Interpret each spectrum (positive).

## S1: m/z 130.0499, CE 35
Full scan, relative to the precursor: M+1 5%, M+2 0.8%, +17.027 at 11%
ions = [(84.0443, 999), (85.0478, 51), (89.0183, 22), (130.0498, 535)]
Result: Ion formula C5H8NO3+; adduct and structure open. Class: Carboxylic acids and derivatives. Possibly formed in the source. Observed at 5.4 min.
Annotated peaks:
- 130.0498 = precursor
- 84.0443 = C4H6NO+ loss of CH2O2

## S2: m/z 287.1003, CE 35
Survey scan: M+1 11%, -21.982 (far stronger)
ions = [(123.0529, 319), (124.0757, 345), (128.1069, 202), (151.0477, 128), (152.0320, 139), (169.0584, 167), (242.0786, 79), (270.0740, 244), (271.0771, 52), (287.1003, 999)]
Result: [M+Na]+ of C13H16N2O4: Phenylacetylglutamine, NC(=O)CCC(NC(=O)Cc1ccccc1)C(=O)O. Class: Carboxylic acids and derivatives. Observed at 5.3 min.
Annotated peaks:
- 287.1003 = precursor
- 270.0740 = C13H13NNaO4+ loss of NH3
- 242.0786 = C12H13NNaO3+ loss of CH3NO
- 169.0584 = C5H10N2NaO3+
- 152.0320 = C5H7NNaO3+
- 151.0477 = C5H8N2NaO2+
- 128.1069 = C7H14NO+
- 124.0757 = C7H10NO+
- 123.0529 = C4H8N2NaO+
Structure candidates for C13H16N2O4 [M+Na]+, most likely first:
- Phenylacetylglutamine, NC(=O)CCC(NC(=O)Cc1ccccc1)C(=O)O 0.91
- none of these 0.09

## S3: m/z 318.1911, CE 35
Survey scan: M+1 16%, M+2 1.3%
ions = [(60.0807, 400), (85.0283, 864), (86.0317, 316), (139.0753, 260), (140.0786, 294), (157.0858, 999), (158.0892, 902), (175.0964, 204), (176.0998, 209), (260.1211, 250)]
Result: Lipid: CAR 8:1;O2 (C15H27NO6, [M+H]+). Observed at 5.4 min.
Annotated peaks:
- 175.0964 = C8H15O4+
- 157.0858 = C8H13O3+
- 139.0753 = C8H11O2+
- 85.0283 = C4H5O2+
- 60.0807 = C3H10N+

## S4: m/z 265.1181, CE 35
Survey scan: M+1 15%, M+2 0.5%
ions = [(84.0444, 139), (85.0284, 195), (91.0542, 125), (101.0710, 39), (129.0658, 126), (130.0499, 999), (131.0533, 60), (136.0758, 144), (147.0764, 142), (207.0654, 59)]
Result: Putatively Phenylacetylglutamine (C13H16N2O4, [M+H]+): NC(=O)CCC(NC(=O)Cc1ccccc1)C(=O)O. Class: Organic acids and derivatives / Carboxylic acids and derivatives. Observed at 5.3 min.
Annotated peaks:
- 147.0764 = C5H11N2O3+ (piece *NC(CCC(N)=O)C(=O)O)
- 136.0758 = C8H10NO+ (piece *NC(=O)Cc1ccccc1)
- 130.0499 = C5H8NO3+ (piece *C(CCC(N)=O)C(=O)O)
- 129.0658 = C5H9N2O2+
- 101.0710 = C4H9N2O+
- 91.0542 = C7H7+ benzyl/tropylium
- 84.0444 = C4H6NO+

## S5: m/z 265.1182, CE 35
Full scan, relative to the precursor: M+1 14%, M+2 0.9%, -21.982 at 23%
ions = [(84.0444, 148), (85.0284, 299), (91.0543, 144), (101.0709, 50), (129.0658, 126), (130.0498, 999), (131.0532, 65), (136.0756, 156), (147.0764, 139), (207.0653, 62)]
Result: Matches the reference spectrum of Phenylacetylglutamine. Formula C13H16N2O4, ion [M+H]+, structure O=C(O)C(CCC(N)=O)NC(=O)Cc1ccccc1. (Organic acids and derivatives > Carboxylic acids and derivatives). Observed at 5.3 min.
Annotated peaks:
- 147.0764 = C5H11N2O3+ (piece *NC(CCC(N)=O)C(=O)O)
- 136.0756 = C8H10NO+ (piece *NC(=O)Cc1ccccc1)
- 130.0498 = C5H8NO3+ (piece *C(CCC(N)=O)C(=O)O)
- 129.0658 = C5H9N2O2+
- 101.0709 = C4H9N2O+
- 91.0543 = C7H7+ benzyl/tropylium
- 84.0444 = C4H6NO+

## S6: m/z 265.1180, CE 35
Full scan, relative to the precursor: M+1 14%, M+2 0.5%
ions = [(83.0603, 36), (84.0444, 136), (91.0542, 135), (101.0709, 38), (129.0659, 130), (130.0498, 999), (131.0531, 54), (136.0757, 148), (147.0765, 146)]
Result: Putatively Phenylacetylglutamine (C13H16N2O4, [M+H]+): NC(=O)CCC(NC(=O)Cc1ccccc1)C(=O)O. Class: Carboxylic acids and derivatives. Observed at 5.3 min.
Annotated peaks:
- 147.0765 = C5H11N2O3+ (piece *NC(CCC(N)=O)C(=O)O)
- 136.0757 = C8H10NO+ (piece *NC(=O)Cc1ccccc1)
- 130.0498 = C5H8NO3+ (piece *C(CCC(N)=O)C(=O)O)
- 129.0659 = C5H9N2O2+
- 101.0709 = C4H9N2O+
- 91.0542 = C7H7+ benzyl/tropylium
- 84.0444 = C4H6NO+
- 83.0603 = C4H7N2+

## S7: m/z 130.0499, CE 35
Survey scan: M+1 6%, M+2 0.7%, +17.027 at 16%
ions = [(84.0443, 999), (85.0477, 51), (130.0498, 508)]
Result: Ion formula C5H8NO3+; adduct and structure open. Possibly formed in the source. Observed at 5.4 min.
Annotated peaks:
- 130.0498 = precursor
- 84.0443 = C4H6NO+ loss of CH2O2

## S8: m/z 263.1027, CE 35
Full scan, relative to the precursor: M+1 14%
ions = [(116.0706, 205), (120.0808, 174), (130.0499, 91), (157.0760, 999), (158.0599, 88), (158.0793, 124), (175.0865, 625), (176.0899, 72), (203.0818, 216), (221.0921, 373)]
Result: C13H15N2O4+; most likely C13H14N2O4 as [M+H]+. No structure assigned. Class: Indoles and derivatives. Observed at 5.4 min.
Annotated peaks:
- 221.0921 = C11H13N2O3+ loss of C2H2O
- 203.0818 = C11H11N2O2+ loss of C2H4O2
- 175.0865 = C10H11N2O+ loss of C3H4O3
- 158.0599 = C10H8NO+
- 157.0760 = C10H9N2+
- 130.0499 = C5H8NO3+
- 120.0808 = C8H10N+
- 116.0706 = C5H10NO2+
Structure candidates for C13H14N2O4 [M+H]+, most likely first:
- CC(=O)N1C(C(=O)O)CC2(O)c3ccccc3NC12 0.40
- 2-acetamido-3-(2-oxo-1,3-dihydroindol-3-yl)propanoic acid, CC(=O)NC(CC1C(=O)Nc2ccccc21)C(=O)O 0.16
- none of these 0.44

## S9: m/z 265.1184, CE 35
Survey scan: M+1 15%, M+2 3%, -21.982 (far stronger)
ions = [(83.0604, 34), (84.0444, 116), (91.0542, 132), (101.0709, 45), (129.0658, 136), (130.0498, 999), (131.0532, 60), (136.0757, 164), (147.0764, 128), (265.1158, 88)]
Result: [M+H]+ of C13H16N2O4: Phenylacetylglutamine, NC(=O)CCC(NC(=O)Cc1ccccc1)C(=O)O. Class: Carboxylic acids and derivatives. Observed at 5.4 min.
Annotated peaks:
- 265.1158 = precursor
- 147.0764 = C5H11N2O3+ (piece *NC(CCC(N)=O)C(=O)O)
- 136.0757 = C8H10NO+ (piece *NC(=O)Cc1ccccc1)
- 130.0498 = C5H8NO3+ (piece *C(CCC(N)=O)C(=O)O)
- 129.0658 = C5H9N2O2+
- 101.0709 = C4H9N2O+
- 91.0542 = C7H7+ benzyl/tropylium
- 84.0444 = C4H6NO+
Structure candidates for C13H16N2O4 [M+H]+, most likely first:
- Phenylacetylglutamine, NC(=O)CCC(NC(=O)Cc1ccccc1)C(=O)O 0.96
- none of these 0.04

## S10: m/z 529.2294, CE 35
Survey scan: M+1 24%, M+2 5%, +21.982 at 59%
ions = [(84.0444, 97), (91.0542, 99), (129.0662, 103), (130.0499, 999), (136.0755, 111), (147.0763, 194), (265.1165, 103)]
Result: Ion formula C26H33N4O8+; adduct and structure open. Class: Carboxylic acids and derivatives. Observed at 5.3 min.
Annotated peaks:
- 147.0763 = C5H11N2O3+
- 136.0755 = C8H10NO+
- 130.0499 = C5H8NO3+
- 129.0662 = C5H9N2O2+
- 91.0542 = C7H7+
- 84.0444 = C4H6NO+
Structure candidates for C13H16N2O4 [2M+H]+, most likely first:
- Phenylacetylglutamine, NC(=O)CCC(NC(=O)Cc1ccccc1)C(=O)O 0.30
- none of these 0.70

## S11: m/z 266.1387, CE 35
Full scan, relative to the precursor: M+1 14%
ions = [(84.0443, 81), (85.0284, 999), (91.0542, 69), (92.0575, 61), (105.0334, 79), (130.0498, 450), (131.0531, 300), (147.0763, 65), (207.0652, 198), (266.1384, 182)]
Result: Ion formula C14H20NO4+; adduct and structure open. Observed at 5.4 min.
Annotated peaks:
- 266.1384 = precursor
- 207.0652 = C11H11O4+ loss of C3H9N
- 130.0498 = C5H8NO3+
- 105.0334 = C7H5O+
- 91.0542 = C7H7+
- 85.0284 = C4H5O2+
- 84.0443 = C4H6NO+

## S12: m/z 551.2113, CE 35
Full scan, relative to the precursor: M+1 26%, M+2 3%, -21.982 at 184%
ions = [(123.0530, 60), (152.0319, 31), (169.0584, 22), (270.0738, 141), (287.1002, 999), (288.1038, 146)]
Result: Ion formula C26H32N4NaO8+; adduct and structure open. Class: Carboxylic acids and derivatives. Observed at 5.3 min.
Annotated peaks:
- 287.1002 = C13H16N2NaO4+
- 270.0738 = C13H13NNaO4+
- 123.0530 = C4H8N2NaO+

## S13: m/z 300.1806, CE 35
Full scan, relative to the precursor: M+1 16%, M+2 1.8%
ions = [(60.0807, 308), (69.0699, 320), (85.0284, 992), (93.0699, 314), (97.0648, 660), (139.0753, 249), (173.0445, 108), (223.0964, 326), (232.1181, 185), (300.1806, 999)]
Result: acylcarnitine; CAR 8:2;O; C15H25NO5; [M+H]+. Observed at 5.4 min.
Annotated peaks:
- 300.1806 = precursor
- 232.1181 = C10H18NO5+ loss of C5H8
- 223.0964 = C12H15O4+ loss of C3H11NO
- 173.0445 = C7H9O5+
- 139.0753 = C8H11O2+
- 97.0648 = C6H9O+
- 93.0699 = C7H9+
- 85.0284 = C4H5O2+
- 69.0699 = C5H9+
- 60.0807 = C3H10N+

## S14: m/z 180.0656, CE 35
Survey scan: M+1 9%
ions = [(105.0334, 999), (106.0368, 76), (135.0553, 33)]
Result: Ion formula C9H10NO3+; adduct and structure open. Class: Benzene and substituted derivatives. Observed at 5.3 min.
Annotated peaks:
- 105.0334 = C7H5O+ loss of C2H5NO2

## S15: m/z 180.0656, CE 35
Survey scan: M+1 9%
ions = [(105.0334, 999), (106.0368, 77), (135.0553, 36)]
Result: Ion formula C9H10NO3+; adduct and structure open. Class: Benzene and substituted derivatives. Observed at 5.4 min.
Annotated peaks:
- 105.0334 = C7H5O+ loss of C2H5NO2

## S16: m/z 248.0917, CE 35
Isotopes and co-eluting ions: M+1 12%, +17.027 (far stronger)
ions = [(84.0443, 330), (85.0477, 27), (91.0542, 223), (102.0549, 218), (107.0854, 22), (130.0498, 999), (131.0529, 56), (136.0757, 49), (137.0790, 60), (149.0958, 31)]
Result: Ion formula C13H14NO4+; adduct and structure open. Class: Carboxylic acids and derivatives. Observed at 5.3 min.
Annotated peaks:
- 136.0757 = C8H10NO+
- 130.0498 = C5H8NO3+
- 102.0549 = C4H8NO2+
- 91.0542 = C7H7+
- 84.0443 = C4H6NO+

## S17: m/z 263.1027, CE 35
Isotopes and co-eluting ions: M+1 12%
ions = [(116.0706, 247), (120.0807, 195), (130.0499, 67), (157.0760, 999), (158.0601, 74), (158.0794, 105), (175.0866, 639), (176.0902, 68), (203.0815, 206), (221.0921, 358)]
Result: C13H15N2O4+; most likely C13H14N2O4 as [M+H]+. No structure assigned. Class: Indoles and derivatives. Observed at 5.4 min.
Annotated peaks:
- 221.0921 = C11H13N2O3+ loss of C2H2O
- 203.0815 = C11H11N2O2+ loss of C2H4O2
- 175.0866 = C10H11N2O+ loss of C3H4O3
- 158.0601 = C10H8NO+
- 157.0760 = C10H9N2+
- 130.0499 = C5H8NO3+
- 120.0807 = C8H10N+
- 116.0706 = C5H10NO2+
Structure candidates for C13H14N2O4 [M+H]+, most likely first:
- CC(=O)N1C(C(=O)O)CC2(O)c3ccccc3NC12 0.40
- 2-acetamido-3-(2-oxo-1,3-dihydroindol-3-yl)propanoic acid, CC(=O)NC(CC1C(=O)Nc2ccccc21)C(=O)O 0.16
- none of these 0.44

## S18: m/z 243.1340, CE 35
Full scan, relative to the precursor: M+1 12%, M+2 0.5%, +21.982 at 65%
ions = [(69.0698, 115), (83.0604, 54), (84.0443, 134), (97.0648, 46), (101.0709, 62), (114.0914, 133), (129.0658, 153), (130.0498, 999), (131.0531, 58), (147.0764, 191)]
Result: C11H19N2O4+; most likely C11H18N2O4 as [M+H]+. No structure assigned. Class: Carboxylic acids and derivatives. Observed at 5.4 min.
Annotated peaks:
- 147.0764 = C5H11N2O3+ loss of C6H8O
- 130.0498 = C5H8NO3+
- 129.0658 = C5H9N2O2+
- 114.0914 = C6H12NO+
- 101.0709 = C4H9N2O+
- 97.0648 = C6H9O+
- 84.0443 = C4H6NO+
- 83.0604 = C4H7N2+
- 69.0698 = C5H9+

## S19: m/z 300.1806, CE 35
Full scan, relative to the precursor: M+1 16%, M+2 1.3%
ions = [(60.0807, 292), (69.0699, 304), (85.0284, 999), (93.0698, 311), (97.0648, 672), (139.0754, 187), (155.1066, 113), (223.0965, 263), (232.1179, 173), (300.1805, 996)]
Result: Fragments are those of a acylcarnitine. Mass fits CAR 8:2;O, C15H25NO5, as [M+H]+. Observed at 5.4 min.
Annotated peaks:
- 300.1805 = precursor
- 232.1179 = C10H18NO5+ loss of C5H8
- 223.0965 = C12H15O4+ loss of C3H11NO
- 155.1066 = C9H15O2+
- 139.0754 = C8H11O2+
- 97.0648 = C6H9O+
- 93.0698 = C7H9+
- 85.0284 = C4H5O2+
- 69.0699 = C5H9+
- 60.0807 = C3H10N+

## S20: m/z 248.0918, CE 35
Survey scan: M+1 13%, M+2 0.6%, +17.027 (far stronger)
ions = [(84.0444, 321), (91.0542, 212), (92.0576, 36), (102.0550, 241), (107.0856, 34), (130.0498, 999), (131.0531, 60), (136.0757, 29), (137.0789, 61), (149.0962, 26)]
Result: Ion formula C13H14NO4+; adduct and structure open. Class: Carboxylic acids and derivatives. Observed at 5.3 min.
Annotated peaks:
- 130.0498 = C5H8NO3+
- 102.0550 = C4H8NO2+
- 91.0542 = C7H7+
- 84.0444 = C4H6NO+

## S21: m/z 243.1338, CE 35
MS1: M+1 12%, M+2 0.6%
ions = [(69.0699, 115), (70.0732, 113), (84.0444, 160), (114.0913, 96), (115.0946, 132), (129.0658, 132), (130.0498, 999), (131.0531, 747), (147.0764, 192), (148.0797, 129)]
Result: Ion formula C11H19N2O4+; adduct and structure open. Class: Carboxylic acids and derivatives. Observed at 5.4 min.
Annotated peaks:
- 147.0764 = C5H11N2O3+ loss of C6H8O
- 130.0498 = C5H8NO3+
- 129.0658 = C5H9N2O2+
- 114.0913 = C6H12NO+
- 84.0444 = C4H6NO+
- 69.0699 = C5H9+

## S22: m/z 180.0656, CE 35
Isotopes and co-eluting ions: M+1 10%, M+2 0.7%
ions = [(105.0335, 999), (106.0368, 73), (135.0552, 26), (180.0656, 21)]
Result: Ion formula C9H10NO3+; adduct and structure open. Class: Benzene and substituted derivatives. Observed at 5.3 min.
Annotated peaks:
- 180.0656 = precursor
- 105.0335 = C7H5O+ loss of C2H5NO2

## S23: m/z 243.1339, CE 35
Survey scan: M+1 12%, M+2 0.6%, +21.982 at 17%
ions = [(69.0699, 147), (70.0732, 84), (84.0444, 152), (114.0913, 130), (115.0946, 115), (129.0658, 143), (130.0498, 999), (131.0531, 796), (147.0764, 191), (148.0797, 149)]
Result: Ion formula C11H19N2O4+; adduct and structure open. Class: Carboxylic acids and derivatives. Observed at 5.4 min.
Annotated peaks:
- 147.0764 = C5H11N2O3+ loss of C6H8O
- 130.0498 = C5H8NO3+
- 129.0658 = C5H9N2O2+
- 114.0913 = C6H12NO+
- 84.0444 = C4H6NO+
- 69.0699 = C5H9+

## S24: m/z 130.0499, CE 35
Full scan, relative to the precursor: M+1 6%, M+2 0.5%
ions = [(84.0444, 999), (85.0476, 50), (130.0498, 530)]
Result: Ion formula C5H8NO3+; adduct and structure open. Possibly formed in the source. Observed at 5.3 min.
Annotated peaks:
- 130.0498 = precursor
- 84.0444 = C4H6NO+ loss of CH2O2

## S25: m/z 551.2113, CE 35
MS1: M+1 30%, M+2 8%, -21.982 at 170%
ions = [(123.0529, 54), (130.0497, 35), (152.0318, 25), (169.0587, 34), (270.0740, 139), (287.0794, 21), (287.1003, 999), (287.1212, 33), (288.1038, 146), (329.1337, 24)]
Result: Ion formula C26H32N4NaO8+; adduct and structure open. Class: Carboxylic acids and derivatives. Observed at 5.3 min.
Annotated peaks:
- 287.1003 = C13H16N2NaO4+
- 270.0740 = C13H13NNaO4+
- 123.0529 = C4H8N2NaO+

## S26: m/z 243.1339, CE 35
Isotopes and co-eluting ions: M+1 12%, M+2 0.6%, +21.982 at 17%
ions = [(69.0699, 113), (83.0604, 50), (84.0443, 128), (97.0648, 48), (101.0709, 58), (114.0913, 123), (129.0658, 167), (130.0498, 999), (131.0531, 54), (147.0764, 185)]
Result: C11H19N2O4+; most likely C11H18N2O4 as [M+H]+. No structure assigned. Class: Carboxylic acids and derivatives. Observed at 5.4 min.
Annotated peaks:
- 147.0764 = C5H11N2O3+ loss of C6H8O
- 130.0498 = C5H8NO3+
- 129.0658 = C5H9N2O2+
- 114.0913 = C6H12NO+
- 101.0709 = C4H9N2O+
- 97.0648 = C6H9O+
- 84.0443 = C4H6NO+
- 83.0604 = C4H7N2+
- 69.0699 = C5H9+

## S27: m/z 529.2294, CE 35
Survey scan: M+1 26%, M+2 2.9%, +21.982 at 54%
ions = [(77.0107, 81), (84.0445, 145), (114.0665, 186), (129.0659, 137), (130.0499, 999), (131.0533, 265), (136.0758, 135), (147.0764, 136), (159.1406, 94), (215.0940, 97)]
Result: Ion formula C26H33N4O8+; adduct and structure open. Class: Carboxylic acids and derivatives. Observed at 5.3 min.
Annotated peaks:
- 147.0764 = C5H11N2O3+
- 136.0758 = C8H10NO+
- 130.0499 = C5H8NO3+
- 129.0659 = C5H9N2O2+
- 114.0665 = C4H8N3O+
- 84.0445 = C4H6NO+
Structure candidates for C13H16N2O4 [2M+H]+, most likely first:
- Phenylacetylglutamine, NC(=O)CCC(NC(=O)Cc1ccccc1)C(=O)O 0.30
- none of these 0.70

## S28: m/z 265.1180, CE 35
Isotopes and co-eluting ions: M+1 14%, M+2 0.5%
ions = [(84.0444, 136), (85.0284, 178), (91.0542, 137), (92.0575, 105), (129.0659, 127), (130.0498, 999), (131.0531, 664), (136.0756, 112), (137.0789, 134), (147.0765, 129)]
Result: [M+H]+ of C13H16N2O4: Phenylacetylglutamine, NC(=O)CCC(NC(=O)Cc1ccccc1)C(=O)O. Class: Carboxylic acids and derivatives. Observed at 5.3 min.
Annotated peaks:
- 147.0765 = C5H11N2O3+ (piece *NC(CCC(N)=O)C(=O)O)
- 136.0756 = C8H10NO+ (piece *NC(=O)Cc1ccccc1)
- 130.0498 = C5H8NO3+ (piece *C(CCC(N)=O)C(=O)O)
- 129.0659 = C5H9N2O2+
- 91.0542 = C7H7+ benzyl/tropylium
- 85.0284 = C4H5O2+
- 84.0444 = C4H6NO+
Structure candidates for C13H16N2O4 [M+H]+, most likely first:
- Phenylacetylglutamine, NC(=O)CCC(NC(=O)Cc1ccccc1)C(=O)O 0.99
- none of these 0.01

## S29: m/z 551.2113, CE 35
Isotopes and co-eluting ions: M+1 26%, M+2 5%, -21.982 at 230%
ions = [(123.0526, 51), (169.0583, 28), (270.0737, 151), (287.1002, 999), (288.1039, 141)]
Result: Ion formula C26H32N4NaO8+; adduct and structure open. Class: Carboxylic acids and derivatives. Observed at 5.3 min.
Annotated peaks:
- 287.1002 = C13H16N2NaO4+
- 270.0737 = C13H13NNaO4+
- 123.0526 = C4H8N2NaO+

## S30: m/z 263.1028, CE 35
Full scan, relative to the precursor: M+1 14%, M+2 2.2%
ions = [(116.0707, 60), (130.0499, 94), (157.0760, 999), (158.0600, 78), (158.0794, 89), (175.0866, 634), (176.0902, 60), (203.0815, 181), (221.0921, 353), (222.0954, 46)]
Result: C13H15N2O4+; most likely C13H14N2O4 as [M+H]+. No structure assigned. Class: Indoles and derivatives. Observed at 5.3 min.
Annotated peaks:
- 221.0921 = C11H13N2O3+ loss of C2H2O
- 203.0815 = C11H11N2O2+ loss of C2H4O2
- 175.0866 = C10H11N2O+ loss of C3H4O3
- 158.0600 = C10H8NO+
- 157.0760 = C10H9N2+
- 130.0499 = C5H8NO3+
- 116.0707 = C5H10NO2+
Structure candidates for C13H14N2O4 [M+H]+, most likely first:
- CC(=O)N1C(C(=O)O)CC2(O)c3ccccc3NC12 0.40
- 2-acetamido-3-(2-oxo-1,3-dihydroindol-3-yl)propanoic acid, CC(=O)NC(CC1C(=O)Nc2ccccc21)C(=O)O 0.16
- none of these 0.44

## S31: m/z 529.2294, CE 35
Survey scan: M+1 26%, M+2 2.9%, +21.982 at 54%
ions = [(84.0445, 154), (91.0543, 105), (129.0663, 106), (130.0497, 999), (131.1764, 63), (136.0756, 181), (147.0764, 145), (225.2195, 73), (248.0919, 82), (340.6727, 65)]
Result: Ion formula C26H33N4O8+; adduct and structure open. Class: Carboxylic acids and derivatives. Observed at 5.3 min.
Annotated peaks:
- 248.0919 = C13H14NO4+
- 147.0764 = C5H11N2O3+
- 136.0756 = C8H10NO+
- 130.0497 = C5H8NO3+
- 129.0663 = C5H9N2O2+
- 91.0543 = C7H7+
- 84.0445 = C4H6NO+
Structure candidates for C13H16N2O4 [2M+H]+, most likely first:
- Phenylacetylglutamine, NC(=O)CCC(NC(=O)Cc1ccccc1)C(=O)O 0.30
- none of these 0.70

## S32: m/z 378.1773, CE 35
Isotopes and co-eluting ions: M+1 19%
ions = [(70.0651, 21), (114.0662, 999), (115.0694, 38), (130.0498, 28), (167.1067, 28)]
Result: Level 4: C17H23N5O5 | [M+H]+. Observed at 5.3 min.
Annotated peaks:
- 114.0662 = C4H8N3O+

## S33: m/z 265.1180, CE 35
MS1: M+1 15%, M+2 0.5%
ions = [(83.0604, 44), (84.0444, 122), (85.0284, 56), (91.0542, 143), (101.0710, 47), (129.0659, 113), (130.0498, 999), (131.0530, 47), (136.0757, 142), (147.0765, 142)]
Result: [M+H]+ of Phenylacetylglutamine (C13H16N2O4); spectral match. NC(=O)CCC(NC(=O)Cc1ccccc1)C(=O)O. (Organic acids and derivatives / Carboxylic acids and derivatives). Observed at 5.3 min.
Annotated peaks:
- 147.0765 = C5H11N2O3+ (piece *NC(CCC(N)=O)C(=O)O)
- 136.0757 = C8H10NO+ (piece *NC(=O)Cc1ccccc1)
- 130.0498 = C5H8NO3+ (piece *C(CCC(N)=O)C(=O)O)
- 129.0659 = C5H9N2O2+
- 101.0710 = C4H9N2O+
- 91.0542 = C7H7+ benzyl/tropylium
- 84.0444 = C4H6NO+
- 83.0604 = C4H7N2+

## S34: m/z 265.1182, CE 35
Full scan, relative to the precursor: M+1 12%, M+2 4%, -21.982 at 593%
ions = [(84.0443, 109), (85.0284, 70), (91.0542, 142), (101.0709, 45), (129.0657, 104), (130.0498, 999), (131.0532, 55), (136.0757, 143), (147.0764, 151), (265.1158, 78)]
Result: [M+H]+ of C13H16N2O4: Phenylacetylglutamine, NC(=O)CCC(NC(=O)Cc1ccccc1)C(=O)O. Class: Carboxylic acids and derivatives. Observed at 5.4 min.
Annotated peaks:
- 265.1158 = precursor
- 147.0764 = C5H11N2O3+ (piece *NC(CCC(N)=O)C(=O)O)
- 136.0757 = C8H10NO+ (piece *NC(=O)Cc1ccccc1)
- 130.0498 = C5H8NO3+ (piece *C(CCC(N)=O)C(=O)O)
- 129.0657 = C5H9N2O2+
- 101.0709 = C4H9N2O+
- 91.0542 = C7H7+ benzyl/tropylium
- 85.0284 = C4H5O2+
- 84.0443 = C4H6NO+
Structure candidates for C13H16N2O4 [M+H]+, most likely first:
- Phenylacetylglutamine, NC(=O)CCC(NC(=O)Cc1ccccc1)C(=O)O 0.96
- none of these 0.04

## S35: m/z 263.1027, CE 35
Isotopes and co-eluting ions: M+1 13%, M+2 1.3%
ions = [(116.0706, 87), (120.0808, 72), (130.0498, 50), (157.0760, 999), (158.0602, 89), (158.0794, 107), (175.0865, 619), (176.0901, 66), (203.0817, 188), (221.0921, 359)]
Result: C13H15N2O4+; most likely C13H14N2O4 as [M+H]+. No structure assigned. Class: Indoles and derivatives. Observed at 5.4 min.
Annotated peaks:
- 221.0921 = C11H13N2O3+ loss of C2H2O
- 203.0817 = C11H11N2O2+ loss of C2H4O2
- 175.0865 = C10H11N2O+ loss of C3H4O3
- 158.0602 = C10H8NO+
- 157.0760 = C10H9N2+
- 130.0498 = C5H8NO3+
- 120.0808 = C8H10N+
- 116.0706 = C5H10NO2+
Structure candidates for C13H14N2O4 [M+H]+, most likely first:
- CC(=O)N1C(C(=O)O)CC2(O)c3ccccc3NC12 0.40
- 2-acetamido-3-(2-oxo-1,3-dihydroindol-3-yl)propanoic acid, CC(=O)NC(CC1C(=O)Nc2ccccc21)C(=O)O 0.16
- none of these 0.44

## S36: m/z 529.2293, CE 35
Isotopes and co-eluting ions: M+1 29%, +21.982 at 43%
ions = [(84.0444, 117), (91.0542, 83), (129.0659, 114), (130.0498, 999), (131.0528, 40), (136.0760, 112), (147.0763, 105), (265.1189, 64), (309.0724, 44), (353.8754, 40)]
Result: Ion formula C26H33N4O8+; adduct and structure open. Class: Carboxylic acids and derivatives. Observed at 5.3 min.
Annotated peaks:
- 309.0724 = C13H13N2O7+
- 265.1189 = C13H17N2O4+
- 147.0763 = C5H11N2O3+
- 136.0760 = C8H10NO+
- 130.0498 = C5H8NO3+
- 129.0659 = C5H9N2O2+
- 91.0542 = C7H7+
- 84.0444 = C4H6NO+
Structure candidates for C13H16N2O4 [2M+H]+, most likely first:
- Phenylacetylglutamine, NC(=O)CCC(NC(=O)Cc1ccccc1)C(=O)O 0.30
- none of these 0.70

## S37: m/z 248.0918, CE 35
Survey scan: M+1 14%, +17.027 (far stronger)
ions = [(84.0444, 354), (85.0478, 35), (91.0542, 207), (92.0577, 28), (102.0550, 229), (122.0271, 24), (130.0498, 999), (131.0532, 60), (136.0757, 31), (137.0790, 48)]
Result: Ion formula C13H14NO4+; adduct and structure open. Class: Carboxylic acids and derivatives. Observed at 5.3 min.
Annotated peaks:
- 130.0498 = C5H8NO3+
- 102.0550 = C4H8NO2+
- 91.0542 = C7H7+
- 84.0444 = C4H6NO+

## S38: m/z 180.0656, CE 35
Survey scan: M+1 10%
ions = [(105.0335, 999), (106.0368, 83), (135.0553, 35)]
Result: Ion formula C9H10NO3+; adduct and structure open. Class: Benzene and substituted derivatives. Observed at 5.4 min.
Annotated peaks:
- 105.0335 = C7H5O+ loss of C2H5NO2

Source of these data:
Mass spectrometer: Thermo Orbitrap Exploris 480
Preparation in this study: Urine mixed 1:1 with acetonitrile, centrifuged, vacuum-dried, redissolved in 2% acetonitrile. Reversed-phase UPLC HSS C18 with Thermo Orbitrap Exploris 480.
Run type: pooled QC
This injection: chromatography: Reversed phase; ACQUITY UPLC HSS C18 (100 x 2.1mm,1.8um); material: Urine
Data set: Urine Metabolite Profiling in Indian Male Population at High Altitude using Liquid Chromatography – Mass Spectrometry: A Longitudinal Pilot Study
